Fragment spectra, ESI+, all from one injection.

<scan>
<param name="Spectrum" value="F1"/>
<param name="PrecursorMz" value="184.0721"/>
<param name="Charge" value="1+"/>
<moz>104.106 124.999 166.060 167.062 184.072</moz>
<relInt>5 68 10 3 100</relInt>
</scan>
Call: The ion is C5H15NO4P+. Possibly formed in the source. (p = 1.00). RT = 543 s Energy setting: 12.
Peaks: 184.072 precursor; 124.999 C2H6O4P+ (C3H9N lost); 104.106 C5H14NO+ (HPO3 lost)

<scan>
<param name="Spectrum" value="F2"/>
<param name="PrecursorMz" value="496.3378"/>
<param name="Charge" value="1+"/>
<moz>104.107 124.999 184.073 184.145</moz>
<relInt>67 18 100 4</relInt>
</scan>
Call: Level 3: LPC 16:0 | C24H50NO7P | [M+H]+. RT = 549 s Energy setting: 37.
Peaks: 184.073 C5H15NO4P+; 124.999 C2H6O4P+; 104.107 C5H14NO+

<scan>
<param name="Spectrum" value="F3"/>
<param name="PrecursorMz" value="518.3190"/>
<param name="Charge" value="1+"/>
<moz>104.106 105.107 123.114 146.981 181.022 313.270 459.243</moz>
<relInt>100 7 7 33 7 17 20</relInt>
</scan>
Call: [M+Na]+ of LPC 16:0, C24H50NO7P; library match, given at the level the spectrum supports. The spectrum gives chain length, not branching or attachment site. Class: lysophosphatidylcholine. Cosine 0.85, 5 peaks. RT = 550 s Energy setting: 39.
Peaks: 459.243 C21H41NaO7P+ (C3H9N lost); 313.270 C19H37O3+; 146.981 C2H5NaO4P+; 104.106 C5H14NO+

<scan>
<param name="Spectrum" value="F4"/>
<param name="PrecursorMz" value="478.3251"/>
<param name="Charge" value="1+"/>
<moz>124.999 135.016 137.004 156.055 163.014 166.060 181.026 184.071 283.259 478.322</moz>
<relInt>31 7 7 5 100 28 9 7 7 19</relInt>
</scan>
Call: The ion is C24H49NO6P+. Likely class: Glycerophospholipids. (p = 0.97). RT = 550 s Energy setting: 35.8.
Peaks: 478.322 precursor; 163.014 C5H8O4P+; 124.999 C2H6O4P+

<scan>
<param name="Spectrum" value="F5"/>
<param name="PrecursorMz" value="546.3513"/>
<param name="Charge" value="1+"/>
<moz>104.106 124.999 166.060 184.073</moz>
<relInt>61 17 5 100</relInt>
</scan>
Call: C28H53NO7P+; most likely C28H52NO7P as [M+H]+. No structure assigned. Likely class: Glycerophospholipids. (p = 0.98). RT = 552 s Energy setting: 41.
Peaks: 184.073 C5H15NO4P+; 124.999 C2H6O4P+; 104.106 C5H14NO+

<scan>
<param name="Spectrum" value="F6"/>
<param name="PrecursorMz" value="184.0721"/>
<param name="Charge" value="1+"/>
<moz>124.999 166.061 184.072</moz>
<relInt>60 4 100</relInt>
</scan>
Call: The ion is C5H15NO4P+. Possibly formed in the source. (p = 1.00). RT = 552 s Energy setting: 12.
Peaks: 184.072 precursor; 166.061 C5H13NO3P+ (H2O lost); 124.999 C2H6O4P+ (C3H9N lost)

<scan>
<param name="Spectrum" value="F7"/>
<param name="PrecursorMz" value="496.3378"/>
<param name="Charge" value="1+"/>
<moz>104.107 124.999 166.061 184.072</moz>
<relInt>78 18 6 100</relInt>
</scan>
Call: Lipid: LPC 16:0 (C24H50NO7P, [M+H]+). RT = 560 s Energy setting: 37.
Peaks: 184.072 C5H15NO4P+; 166.061 C5H13NO3P+; 124.999 C2H6O4P+; 104.107 C5H14NO+

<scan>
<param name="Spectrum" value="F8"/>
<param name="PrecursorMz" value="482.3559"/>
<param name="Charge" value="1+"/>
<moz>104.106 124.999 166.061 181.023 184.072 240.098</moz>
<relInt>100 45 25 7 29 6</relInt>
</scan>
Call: LPC O-16:0, C24H52NO6P, [M+H]+ (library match). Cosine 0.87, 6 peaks. RT = 560 s Energy setting: 36.
Peaks: 240.098 C8H19NO5P+; 184.072 C5H15NO4P+; 124.999 C2H6O4P+; 104.106 C5H14NO+

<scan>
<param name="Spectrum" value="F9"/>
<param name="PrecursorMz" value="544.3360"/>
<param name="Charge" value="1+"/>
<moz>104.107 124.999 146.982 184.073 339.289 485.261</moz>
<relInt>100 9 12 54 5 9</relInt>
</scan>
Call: Lipid LPC 18:1 (C26H52NO7P, [M+Na]+); chains and positions are not fixed. This ion alone may not settle the call. (p = 0.92). RT = 560 s Energy setting: 41.
Peaks: 485.261 C23H43NaO7P+ (C3H9N lost); 104.107 C5H14NO+

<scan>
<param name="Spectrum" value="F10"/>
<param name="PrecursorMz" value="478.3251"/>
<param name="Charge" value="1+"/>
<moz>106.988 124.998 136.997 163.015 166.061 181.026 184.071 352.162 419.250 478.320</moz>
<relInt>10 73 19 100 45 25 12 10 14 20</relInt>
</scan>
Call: The ion is C24H49NO6P+. (p = 0.97). RT = 560 s Energy setting: 35.8.
Peaks: 478.320 precursor; 184.071 C5H15NO4P+; 166.061 C5H13NO3P+; 163.015 C5H8O4P+; 124.998 C2H6O4P+; 106.988 C2H4O3P+

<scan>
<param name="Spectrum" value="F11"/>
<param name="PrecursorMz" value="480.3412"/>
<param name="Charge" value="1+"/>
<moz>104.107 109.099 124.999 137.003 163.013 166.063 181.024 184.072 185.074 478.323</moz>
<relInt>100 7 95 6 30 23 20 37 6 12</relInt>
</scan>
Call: [M+H]+ of C24H50NO6P. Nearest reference: LPC O-16:1; the fit is partial. The chain is known only by its carbons and double bonds. Compound class: ether lysophosphatidylcholine. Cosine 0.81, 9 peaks. RT = 562 s Energy setting: 36.
Peaks: 184.072 C5H15NO4P+; 181.024 C5H10O5P+; 166.063 C5H13NO3P+; 124.999 C2H6O4P+; 104.107 C5H14NO+

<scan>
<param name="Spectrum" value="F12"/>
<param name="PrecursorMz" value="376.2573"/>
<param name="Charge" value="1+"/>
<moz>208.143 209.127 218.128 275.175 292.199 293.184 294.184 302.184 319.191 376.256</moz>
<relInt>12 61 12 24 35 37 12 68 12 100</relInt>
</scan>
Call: C21H34N3O3+; most likely C21H33N3O3 as [M+H]+. No structure assigned. Likely class: Benzene and substituted derivatives. (p = 0.91). RT = 563 s Energy setting: 28.
Peaks: 376.256 precursor; 302.184 C17H24N3O2+ (C4H10O lost); 294.184 C20H24NO+ (CH10N2O2 lost); 293.184 C16H25N2O3+ (C5H9N lost); 292.199 C16H26N3O2+ (C5H8O lost); 275.175 C16H23N2O2+ (C5H11NO lost); 218.128 C12H16N3O+ (C9H18O2 lost); 209.127 C11H17N2O2+ (C10H17NO lost); 208.143 C11H18N3O+ (C10H16O2 lost)
Structure candidates for C21H33N3O3 [M+H]+, most likely first: CC(C)(C)C(=O)Nc1cc(NC(=O)C(C)(C)C)cc(NC(=O)C(C)(C)C)c1, p=0.63; something else, p=0.37

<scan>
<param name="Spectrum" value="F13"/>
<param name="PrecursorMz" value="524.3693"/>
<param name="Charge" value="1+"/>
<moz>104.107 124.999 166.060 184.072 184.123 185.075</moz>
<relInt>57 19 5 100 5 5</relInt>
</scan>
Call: [M+H]+ of LPC 18:0, C26H54NO7P (rule-based lipid annotation). RT = 565 s Energy setting: 39.
Peaks: 184.072 C5H15NO4P+; 124.999 C2H6O4P+; 104.107 C5H14NO+

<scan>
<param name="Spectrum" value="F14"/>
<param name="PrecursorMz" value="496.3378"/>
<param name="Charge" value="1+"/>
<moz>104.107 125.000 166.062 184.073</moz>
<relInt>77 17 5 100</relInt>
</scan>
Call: [M+H]+ of LPC 16:0, C24H50NO7P (rule-based lipid annotation). RT = 568 s Energy setting: 37.
Peaks: 166.062 C5H13NO3P+; 125.000 C2H6O4P+; 104.107 C5H14NO+

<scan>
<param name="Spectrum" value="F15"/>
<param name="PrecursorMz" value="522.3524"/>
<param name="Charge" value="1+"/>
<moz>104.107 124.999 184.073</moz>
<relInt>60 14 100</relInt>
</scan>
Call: [M+H]+ of LPC 18:1, C26H52NO7P (rule-based lipid annotation). The chain is known only by its carbons and double bonds. RT = 568 s Energy setting: 39.
Peaks: 184.073 C5H15NO4P+; 124.999 C2H6O4P+; 104.107 C5H14NO+

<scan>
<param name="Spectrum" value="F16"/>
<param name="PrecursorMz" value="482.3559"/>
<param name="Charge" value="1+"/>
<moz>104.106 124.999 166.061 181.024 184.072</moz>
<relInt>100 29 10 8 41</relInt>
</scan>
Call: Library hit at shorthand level: LPC O-16:0 | C24H52NO6P | [M+H]+. Alternative with the same formula: PC O-16:0. RT = 569 s Energy setting: 36.
Peaks: 184.072 C5H15NO4P+; 124.999 C2H6O4P+; 104.106 C5H14NO+

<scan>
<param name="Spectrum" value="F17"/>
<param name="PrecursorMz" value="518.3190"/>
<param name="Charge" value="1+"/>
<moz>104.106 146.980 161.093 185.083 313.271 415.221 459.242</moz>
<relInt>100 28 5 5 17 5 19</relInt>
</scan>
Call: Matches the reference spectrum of LPC 16:0: C24H50NO7P, ion [M+Na]+. The spectrum gives chain length, not branching or attachment site. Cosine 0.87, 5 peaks. RT = 569 s Energy setting: 39.
Peaks: 415.221 C19H37NaO6P+ (C5H13NO lost); 313.271 C19H37O3+; 146.980 C2H5NaO4P+; 104.106 C5H14NO+

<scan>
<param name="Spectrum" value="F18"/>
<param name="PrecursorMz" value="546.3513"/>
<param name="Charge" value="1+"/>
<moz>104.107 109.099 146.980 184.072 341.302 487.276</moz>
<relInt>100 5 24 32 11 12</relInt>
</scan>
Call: Ion formula probably C26H54NNaO7P+. Likely class: Glycerophospholipids. (p = 0.72). RT = 576 s Energy setting: 41.
Peaks: 487.276 C23H45NaO7P+ (C3H9N lost); 341.302 C21H41O3+; 146.980 C2H5NaO4P+; 104.107 C5H14NO+

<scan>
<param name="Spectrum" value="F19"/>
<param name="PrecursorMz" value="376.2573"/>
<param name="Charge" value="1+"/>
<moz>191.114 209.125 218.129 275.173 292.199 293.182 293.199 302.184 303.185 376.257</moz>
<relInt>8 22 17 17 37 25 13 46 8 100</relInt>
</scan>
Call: C21H34N3O3+; most likely C21H33N3O3 as [M+H]+. No structure assigned. Likely class: Benzene and substituted derivatives. (p = 0.91). RT = 577 s Energy setting: 28.
Peaks: 376.257 precursor; 302.184 C17H24N3O2+ (C4H10O lost); 293.199 C20H25N2+ (CH9NO3 lost); 293.182 C16H25N2O3+ (C5H9N lost); 292.199 C16H26N3O2+ (C5H8O lost); 275.173 C16H23N2O2+ (C5H11NO lost); 218.129 C14H18O2+•
Structure candidates for C21H33N3O3 [M+H]+, most likely first: CC(C)(C)C(=O)Nc1cc(NC(=O)C(C)(C)C)cc(NC(=O)C(C)(C)C)c1, p=0.62; something else, p=0.38

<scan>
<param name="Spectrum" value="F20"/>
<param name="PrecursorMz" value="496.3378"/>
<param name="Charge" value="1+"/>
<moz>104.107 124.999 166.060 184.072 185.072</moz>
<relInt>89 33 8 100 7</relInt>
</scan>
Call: Lipid: LPC 16:0 (C24H50NO7P, [M+H]+). RT = 578 s Energy setting: 37.
Peaks: 184.072 C5H15NO4P+; 124.999 C2H6O4P+; 104.107 C5H14NO+

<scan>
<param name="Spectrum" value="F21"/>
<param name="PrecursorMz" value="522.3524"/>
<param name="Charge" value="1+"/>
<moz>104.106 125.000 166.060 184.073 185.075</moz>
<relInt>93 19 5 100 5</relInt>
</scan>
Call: Lipid: LPC 18:1 (C26H52NO7P, [M+H]+). The chain is known only by its carbons and double bonds. RT = 578 s Energy setting: 39.
Peaks: 184.073 C5H15NO4P+; 125.000 C2H6O4P+; 104.106 C5H14NO+

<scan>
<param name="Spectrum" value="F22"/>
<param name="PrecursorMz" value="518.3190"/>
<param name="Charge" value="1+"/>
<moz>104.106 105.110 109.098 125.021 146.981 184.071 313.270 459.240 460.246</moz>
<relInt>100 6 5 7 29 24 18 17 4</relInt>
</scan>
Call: Tentative: LPC 16:0 (C24H50NO7P, [M+Na]+). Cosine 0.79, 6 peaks. RT = 579 s Energy setting: 39.
Peaks: 313.270 C19H37O3+; 146.981 C2H5NaO4P+; 104.106 C5H14NO+

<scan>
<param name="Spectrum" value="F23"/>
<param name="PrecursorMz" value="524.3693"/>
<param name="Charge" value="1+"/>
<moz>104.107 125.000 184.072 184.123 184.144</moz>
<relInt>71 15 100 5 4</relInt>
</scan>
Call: [M+H]+ of LPC 18:0, C26H54NO7P (rule-based lipid annotation). RT = 586 s Energy setting: 39.
Peaks: 184.072 C5H15NO4P+; 125.000 C2H6O4P+; 104.107 C5H14NO+

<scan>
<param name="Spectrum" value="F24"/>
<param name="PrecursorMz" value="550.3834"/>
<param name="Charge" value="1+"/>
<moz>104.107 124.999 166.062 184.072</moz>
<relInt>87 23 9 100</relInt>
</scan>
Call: lysophosphatidylcholine; LPC 20:1; C28H56NO7P; [M+H]+. RT = 586 s Energy setting: 42.
Peaks: 184.072 C5H15NO4P+; 166.062 C5H13NO3P+; 124.999 C2H6O4P+; 104.107 C5H14NO+

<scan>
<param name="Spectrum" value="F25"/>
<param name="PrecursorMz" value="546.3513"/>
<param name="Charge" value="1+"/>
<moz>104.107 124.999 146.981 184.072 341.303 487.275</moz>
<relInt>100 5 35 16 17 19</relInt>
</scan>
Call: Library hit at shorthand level: LPC 18:0 | C26H54NO7P | [M+Na]+. RT = 586 s Energy setting: 41.
Peaks: 487.275 C23H45NaO7P+ (C3H9N lost); 341.303 C21H41O3+; 146.981 C2H5NaO4P+; 104.107 C5H14NO+

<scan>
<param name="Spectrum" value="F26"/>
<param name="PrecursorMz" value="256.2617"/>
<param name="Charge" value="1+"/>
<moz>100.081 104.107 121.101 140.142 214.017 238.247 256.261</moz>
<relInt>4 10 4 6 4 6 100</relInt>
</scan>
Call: The ion is C16H34NO+. (p = 0.95). RT = 586 s Energy setting: 18.
Peaks: 256.261 precursor; 140.142 C9H18N+ (C7H16O lost); 121.101 C9H13+ (C7H21NO lost); 104.107 C5H14NO+ (C11H20 lost)
Structure candidates for C16H33NO [M+H]+, most likely first: CC(C)CCC(C)NCC1(O)CCC(C)(C)CC1, p=0.13; 3-amino-2,4-dibutyl-2,4-diethylcyclobutan-1-ol, CCCCC1(CC)C(N)C(CC)(CCCC)C1O, p=0.04; something else, p=0.83

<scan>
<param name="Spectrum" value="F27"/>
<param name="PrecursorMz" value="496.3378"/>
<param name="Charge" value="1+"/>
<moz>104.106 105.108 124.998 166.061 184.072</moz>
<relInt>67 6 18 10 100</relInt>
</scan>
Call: Level 3: LPC 16:0 | C24H50NO7P | [M+H]+. The spectrum gives chain length, not branching or attachment site. RT = 588 s Energy setting: 37.
Peaks: 184.072 C5H15NO4P+; 104.106 C5H14NO+

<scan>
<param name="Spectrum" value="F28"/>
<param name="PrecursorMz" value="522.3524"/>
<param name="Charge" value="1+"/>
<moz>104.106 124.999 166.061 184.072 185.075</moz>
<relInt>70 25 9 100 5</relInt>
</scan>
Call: Fragments are those of a lysophosphatidylcholine. Mass fits LPC 18:1, C26H52NO7P, as [M+H]+. RT = 589 s Energy setting: 39.
Peaks: 184.072 C5H15NO4P+; 124.999 C2H6O4P+; 104.106 C5H14NO+

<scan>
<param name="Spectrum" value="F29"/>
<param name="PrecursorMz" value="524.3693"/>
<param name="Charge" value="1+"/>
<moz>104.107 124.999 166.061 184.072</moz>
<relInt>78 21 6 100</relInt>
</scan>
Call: Fragments are those of a lysophosphatidylcholine. Mass fits LPC 18:0, C26H54NO7P, as [M+H]+. RT = 596 s Energy setting: 39.
Peaks: 184.072 C5H15NO4P+; 166.061 C5H13NO3P+; 124.999 C2H6O4P+; 104.107 C5H14NO+

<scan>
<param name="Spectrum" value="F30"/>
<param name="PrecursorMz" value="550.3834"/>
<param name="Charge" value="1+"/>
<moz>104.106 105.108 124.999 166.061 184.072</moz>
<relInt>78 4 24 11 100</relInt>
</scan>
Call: Lipid: LPC 20:1 (C28H56NO7P, [M+H]+). RT = 596 s Energy setting: 42.
Peaks: 184.072 C5H15NO4P+; 166.061 C5H13NO3P+; 124.999 C2H6O4P+; 104.106 C5H14NO+

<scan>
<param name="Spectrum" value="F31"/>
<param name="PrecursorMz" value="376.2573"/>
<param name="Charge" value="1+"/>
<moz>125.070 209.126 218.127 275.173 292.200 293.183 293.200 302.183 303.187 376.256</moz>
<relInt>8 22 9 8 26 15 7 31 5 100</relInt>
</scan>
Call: C21H34N3O3+; most likely C21H33N3O3 as [M+H]+. No structure assigned. (p = 0.91). RT = 596 s Energy setting: 28.
Peaks: 376.256 precursor; 302.183 C17H24N3O2+ (C4H10O lost); 293.200 C20H25N2+ (CH9NO3 lost); 293.183 C16H25N2O3+ (C5H9N lost); 292.200 C16H26N3O2+ (C5H8O lost); 275.173 C16H23N2O2+ (C5H11NO lost); 218.127 C12H16N3O+ (C9H18O2 lost); 125.070 C6H9N2O+
Structure candidates for C21H33N3O3 [M+H]+, most likely first: CC(C)(C)C(=O)Nc1cc(NC(=O)C(C)(C)C)cc(NC(=O)C(C)(C)C)c1, p=0.62; something else, p=0.38

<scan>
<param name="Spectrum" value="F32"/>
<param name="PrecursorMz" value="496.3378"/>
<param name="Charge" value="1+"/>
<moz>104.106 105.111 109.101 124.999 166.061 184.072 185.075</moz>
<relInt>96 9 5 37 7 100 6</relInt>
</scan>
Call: Fragments are those of a lysophosphatidylcholine. Mass fits LPC 16:0, C24H50NO7P, as [M+H]+. RT = 599 s Energy setting: 37.
Peaks: 184.072 C5H15NO4P+; 124.999 C2H6O4P+; 109.101 C8H13+; 104.106 C5H14NO+

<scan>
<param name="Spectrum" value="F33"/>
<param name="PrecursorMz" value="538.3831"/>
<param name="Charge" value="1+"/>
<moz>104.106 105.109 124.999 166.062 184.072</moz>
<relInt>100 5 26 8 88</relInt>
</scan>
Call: lysophosphatidylcholine; LPC 19:0; C27H56NO7P; [M+H]+. RT = 599 s Energy setting: 41.
Peaks: 184.072 C5H15NO4P+; 166.062 C5H13NO3P+; 124.999 C2H6O4P+; 104.106 C5H14NO+

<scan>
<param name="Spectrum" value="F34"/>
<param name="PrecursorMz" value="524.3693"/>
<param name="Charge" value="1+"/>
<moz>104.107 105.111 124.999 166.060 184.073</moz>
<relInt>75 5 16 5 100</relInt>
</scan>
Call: Level 3: LPC 18:0 | C26H54NO7P | [M+H]+. Branching and the place of the chain on the backbone are not determined. RT = 604 s Energy setting: 39.
Peaks: 184.073 C5H15NO4P+; 124.999 C2H6O4P+; 104.107 C5H14NO+

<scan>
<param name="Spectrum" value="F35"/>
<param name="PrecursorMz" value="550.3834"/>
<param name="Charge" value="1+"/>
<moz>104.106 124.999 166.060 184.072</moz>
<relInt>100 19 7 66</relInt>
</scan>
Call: Fragments are those of a lysophosphatidylcholine. Mass fits LPC 20:1, C28H56NO7P, as [M+H]+. RT = 604 s Energy setting: 42.
Peaks: 184.072 C5H15NO4P+; 124.999 C2H6O4P+; 104.106 C5H14NO+

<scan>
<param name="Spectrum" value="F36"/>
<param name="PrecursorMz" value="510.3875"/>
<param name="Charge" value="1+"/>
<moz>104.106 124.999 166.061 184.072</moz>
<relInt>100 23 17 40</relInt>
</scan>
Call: LPC O-18:0, C26H56NO6P, [M+H]+ (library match). Branching and the place of the chain on the backbone are not determined. Belongs to ether lysophosphatidylcholine. RT = 605 s Energy setting: 38.
Peaks: 184.072 C5H15NO4P+; 124.999 C2H6O4P+; 104.106 C5H14NO+

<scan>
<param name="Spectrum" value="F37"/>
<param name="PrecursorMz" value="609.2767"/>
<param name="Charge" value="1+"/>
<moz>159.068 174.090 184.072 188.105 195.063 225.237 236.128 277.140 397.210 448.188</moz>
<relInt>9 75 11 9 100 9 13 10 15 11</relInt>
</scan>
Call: Level 3: C33H40N2O9 | [M+H]+ | Reserpine or isomer | c1(OC)c(OC)cc(C(=O)OC2CC3CN4CCc5c([nH]c6cc(OC)ccc56)C4CC3C(C(=O)OC)C2OC)cc1OC. RT = 608 s Energy setting: 46.
Peaks: 397.210 C23H29N2O4+; 236.128 C16H16N2+•; 195.063 C10H11O4+; 188.105 C12H14NO+; 174.090 C11H12NO+

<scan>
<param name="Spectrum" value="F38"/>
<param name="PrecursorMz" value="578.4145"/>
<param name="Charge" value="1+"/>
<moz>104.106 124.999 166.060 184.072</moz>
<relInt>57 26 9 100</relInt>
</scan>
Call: Level 3: LPC 22:1 | C30H60NO7P | [M+H]+. RT = 611 s Energy setting: 44.
Peaks: 184.072 C5H15NO4P+; 124.999 C2H6O4P+; 104.106 C5H14NO+

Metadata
Organism: Homo sapiens
MS platform: Agilent 6550 QTOF
Material: follicular fluid
Method: RPLC positive mode
Run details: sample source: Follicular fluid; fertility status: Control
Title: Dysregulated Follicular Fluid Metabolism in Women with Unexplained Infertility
